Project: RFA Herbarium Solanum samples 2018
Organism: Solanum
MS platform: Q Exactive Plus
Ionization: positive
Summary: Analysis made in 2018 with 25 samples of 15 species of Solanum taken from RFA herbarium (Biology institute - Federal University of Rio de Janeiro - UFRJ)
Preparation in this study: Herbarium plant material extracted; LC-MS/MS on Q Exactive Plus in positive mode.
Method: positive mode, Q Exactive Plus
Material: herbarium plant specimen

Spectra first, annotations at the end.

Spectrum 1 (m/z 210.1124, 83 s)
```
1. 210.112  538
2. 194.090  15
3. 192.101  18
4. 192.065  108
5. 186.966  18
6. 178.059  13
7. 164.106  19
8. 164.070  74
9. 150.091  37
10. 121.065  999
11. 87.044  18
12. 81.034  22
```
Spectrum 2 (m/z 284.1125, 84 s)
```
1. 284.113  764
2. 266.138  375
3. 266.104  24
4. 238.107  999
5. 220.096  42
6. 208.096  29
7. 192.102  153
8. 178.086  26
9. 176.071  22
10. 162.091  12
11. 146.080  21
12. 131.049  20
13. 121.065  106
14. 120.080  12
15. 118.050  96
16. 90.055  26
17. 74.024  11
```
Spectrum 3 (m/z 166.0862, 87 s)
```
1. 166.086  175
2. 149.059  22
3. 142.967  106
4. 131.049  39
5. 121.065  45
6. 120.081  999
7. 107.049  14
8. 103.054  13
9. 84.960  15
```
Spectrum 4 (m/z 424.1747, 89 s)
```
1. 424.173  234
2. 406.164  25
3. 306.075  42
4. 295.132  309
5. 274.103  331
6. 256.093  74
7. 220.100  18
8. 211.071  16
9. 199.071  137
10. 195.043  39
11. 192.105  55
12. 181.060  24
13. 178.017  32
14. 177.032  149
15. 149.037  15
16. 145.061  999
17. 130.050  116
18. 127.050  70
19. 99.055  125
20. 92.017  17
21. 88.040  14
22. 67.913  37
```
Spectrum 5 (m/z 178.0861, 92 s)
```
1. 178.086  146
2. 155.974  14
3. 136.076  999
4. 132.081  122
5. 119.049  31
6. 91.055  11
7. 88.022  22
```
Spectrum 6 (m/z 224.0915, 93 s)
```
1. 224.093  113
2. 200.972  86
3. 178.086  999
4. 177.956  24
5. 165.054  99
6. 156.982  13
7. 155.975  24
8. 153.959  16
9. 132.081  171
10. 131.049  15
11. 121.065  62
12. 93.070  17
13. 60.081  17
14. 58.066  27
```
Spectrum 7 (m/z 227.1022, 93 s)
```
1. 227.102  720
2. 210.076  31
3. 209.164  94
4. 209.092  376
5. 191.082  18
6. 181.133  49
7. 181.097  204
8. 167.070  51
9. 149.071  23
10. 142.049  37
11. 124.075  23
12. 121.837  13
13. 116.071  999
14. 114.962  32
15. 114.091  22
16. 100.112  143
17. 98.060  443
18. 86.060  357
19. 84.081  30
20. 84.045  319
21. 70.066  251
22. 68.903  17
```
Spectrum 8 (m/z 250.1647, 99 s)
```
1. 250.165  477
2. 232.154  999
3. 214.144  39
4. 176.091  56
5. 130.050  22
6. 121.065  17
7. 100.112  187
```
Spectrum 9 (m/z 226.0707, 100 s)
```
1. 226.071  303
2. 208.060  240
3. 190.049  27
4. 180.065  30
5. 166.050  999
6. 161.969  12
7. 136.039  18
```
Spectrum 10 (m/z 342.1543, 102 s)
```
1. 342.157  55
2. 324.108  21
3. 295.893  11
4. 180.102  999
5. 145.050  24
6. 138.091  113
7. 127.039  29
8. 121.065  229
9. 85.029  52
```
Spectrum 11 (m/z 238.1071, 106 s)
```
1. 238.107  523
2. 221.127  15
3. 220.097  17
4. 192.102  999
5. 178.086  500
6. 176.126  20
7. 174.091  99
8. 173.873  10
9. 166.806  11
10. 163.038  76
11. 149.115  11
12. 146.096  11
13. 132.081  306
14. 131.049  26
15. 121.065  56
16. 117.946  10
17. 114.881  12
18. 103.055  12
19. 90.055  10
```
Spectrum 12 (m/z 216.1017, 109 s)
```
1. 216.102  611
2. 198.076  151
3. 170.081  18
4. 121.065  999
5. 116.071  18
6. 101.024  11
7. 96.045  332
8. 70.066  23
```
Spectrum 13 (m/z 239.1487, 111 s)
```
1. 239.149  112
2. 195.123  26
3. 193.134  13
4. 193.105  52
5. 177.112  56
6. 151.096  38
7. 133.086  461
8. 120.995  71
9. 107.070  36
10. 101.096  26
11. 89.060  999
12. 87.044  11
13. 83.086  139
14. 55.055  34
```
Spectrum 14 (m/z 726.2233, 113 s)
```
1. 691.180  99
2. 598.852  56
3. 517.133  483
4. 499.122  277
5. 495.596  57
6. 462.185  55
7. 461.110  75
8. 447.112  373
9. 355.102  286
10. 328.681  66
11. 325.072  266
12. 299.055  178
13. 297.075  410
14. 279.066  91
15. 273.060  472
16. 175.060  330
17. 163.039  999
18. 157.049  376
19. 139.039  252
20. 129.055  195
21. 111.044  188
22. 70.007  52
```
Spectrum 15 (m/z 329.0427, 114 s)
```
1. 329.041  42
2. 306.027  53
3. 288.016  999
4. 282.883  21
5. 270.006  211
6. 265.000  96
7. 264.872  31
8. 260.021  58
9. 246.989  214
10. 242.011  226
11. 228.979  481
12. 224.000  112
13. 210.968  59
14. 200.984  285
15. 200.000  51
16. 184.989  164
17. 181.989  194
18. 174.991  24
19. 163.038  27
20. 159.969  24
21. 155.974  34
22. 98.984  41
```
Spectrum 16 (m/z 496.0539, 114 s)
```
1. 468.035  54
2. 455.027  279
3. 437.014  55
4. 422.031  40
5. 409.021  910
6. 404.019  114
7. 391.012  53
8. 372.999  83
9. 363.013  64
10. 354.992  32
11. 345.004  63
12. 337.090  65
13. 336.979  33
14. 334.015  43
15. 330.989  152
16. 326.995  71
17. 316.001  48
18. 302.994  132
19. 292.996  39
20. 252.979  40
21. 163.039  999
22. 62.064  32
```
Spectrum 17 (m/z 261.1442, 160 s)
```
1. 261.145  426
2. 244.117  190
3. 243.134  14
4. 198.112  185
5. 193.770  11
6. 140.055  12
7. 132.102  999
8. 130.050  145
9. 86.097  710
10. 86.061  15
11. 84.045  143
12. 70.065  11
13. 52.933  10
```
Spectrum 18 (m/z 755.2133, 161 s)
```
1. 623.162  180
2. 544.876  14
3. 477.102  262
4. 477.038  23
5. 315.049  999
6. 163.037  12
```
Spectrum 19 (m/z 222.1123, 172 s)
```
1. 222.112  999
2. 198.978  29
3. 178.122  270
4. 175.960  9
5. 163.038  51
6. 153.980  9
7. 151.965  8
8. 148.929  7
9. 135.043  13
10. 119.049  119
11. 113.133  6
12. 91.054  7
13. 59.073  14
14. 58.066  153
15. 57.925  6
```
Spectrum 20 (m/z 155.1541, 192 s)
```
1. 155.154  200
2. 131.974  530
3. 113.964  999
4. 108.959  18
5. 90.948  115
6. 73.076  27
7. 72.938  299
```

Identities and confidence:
1 (210.1124): The ion is C11H16NO3+.
2 (284.1125): C13H18NO6+; most likely C13H17NO6 as [M+H]+. No structure assigned. Class: Carboxylic acids and derivatives.
Possible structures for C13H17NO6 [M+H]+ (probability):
O=C(O)C(Cc1ccccc1)NC(C(=O)O)C(O)CO (in silico) (17%)
O=C(O)C(Cc1ccccc1)NCC(O)C(O)C(=O)O (in silico) (6%)
something else (77%)
3 (166.0862): The ion is C9H12NO2+. Class: Carboxylic acids and derivatives. Confidence 1.00.
4 (424.1747): C16H30N3O8S+; most likely C16H29N3O8S as [M+H]+. No structure assigned.
5 (178.0861): The ion is C10H12NO2+. Confidence 1.00.
6 (224.0915): C11H14NO4+; most likely C11H13NO4 as [M+H]+. No structure assigned. Class: Carboxylic acids and derivatives.
Possible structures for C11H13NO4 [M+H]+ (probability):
2-(carboxymethylamino)-3-phenylpropanoic acid, O=C(O)CNC(Cc1ccccc1)C(=O)O (34%)
something else (66%)
7 (227.1022): The ion is C10H15N2O4+. Class: Carboxylic acids and derivatives. Confidence 1.00.
8 (250.1647): C11H24NO5+; most likely C11H23NO5 as [M+H]+. No structure assigned. Class: Organooxygen compounds. Confidence 0.99.
Possible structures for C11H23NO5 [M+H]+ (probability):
3,4,5,6-tetrahydroxy-2-(pentylamino)hexanal, CCCCCNC(C=O)C(O)C(O)C(O)CO (9%)
CC(C)CCNCC1OC(O)(CO)C(O)C1O (4%)
CC(C)CCNC(C=O)C(O)C(O)C(O)CO (in silico) (3%)
something else (84%)
9 (226.0707): C10H12NO5+; most likely C10H11NO5 as [M+H]+. No structure assigned. Class: Carboxylic acids and derivatives.
Possible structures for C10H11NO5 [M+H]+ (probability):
O=C(O)CCNc1cc(C(=O)O)ccc1O (in silico) (20%)
something else (80%)
10 (342.1543): The ion is C16H24NO7+. Class: Organooxygen compounds. Confidence 1.00.
11 (238.1071): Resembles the [M+H]+ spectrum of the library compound (O=C(O)C(Cc1ccccc1)NCC(O)CO, m/z 240.1230); the precursor differs by -H2. That gives C12H15NO4 ([M+H]+). Likely change: two fewer hydrogens (one more ring or double bond). The link is tentative.
12 (216.1017): C13H14NO2+; most likely C13H13NO2 as [M+H]+. No structure assigned. Confidence 0.77.
Possible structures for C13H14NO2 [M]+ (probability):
Oc1ccc(CC[n+]2cccc(O)c2)cc1 (in silico) (19%)
something else (81%)
13 (239.1487): The ion is C10H23O6+. Confidence 1.00.
14 (726.2233): C32H40NO18+; most likely C32H36O18 as [M+NH4]+. No structure assigned.
15 (329.0427): Unassigned.
16 (496.0539): Unassigned.
17 (261.1442): [M+H]+ of gamma-Glutamylleucine (C11H20N2O5); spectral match. CC(C)CC(NC(=O)CCC(N)C(=O)O)C(=O)O A positional isomer or stereoisomer could give the same spectrum.
18 (755.2133): Unknown.
19 (222.1123): The ion is C12H16NO3+. Confidence 1.00.
Possible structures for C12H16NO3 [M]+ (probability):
C[N+](C)(C)CC(=O)c1ccc(C(=O)O)cc1 (in silico) (9%)
C[N+](C)(C)C(C(=O)O)C(=O)c1ccccc1 (in silico) (7%)
something else (84%)
20 (155.1541): Unassigned.
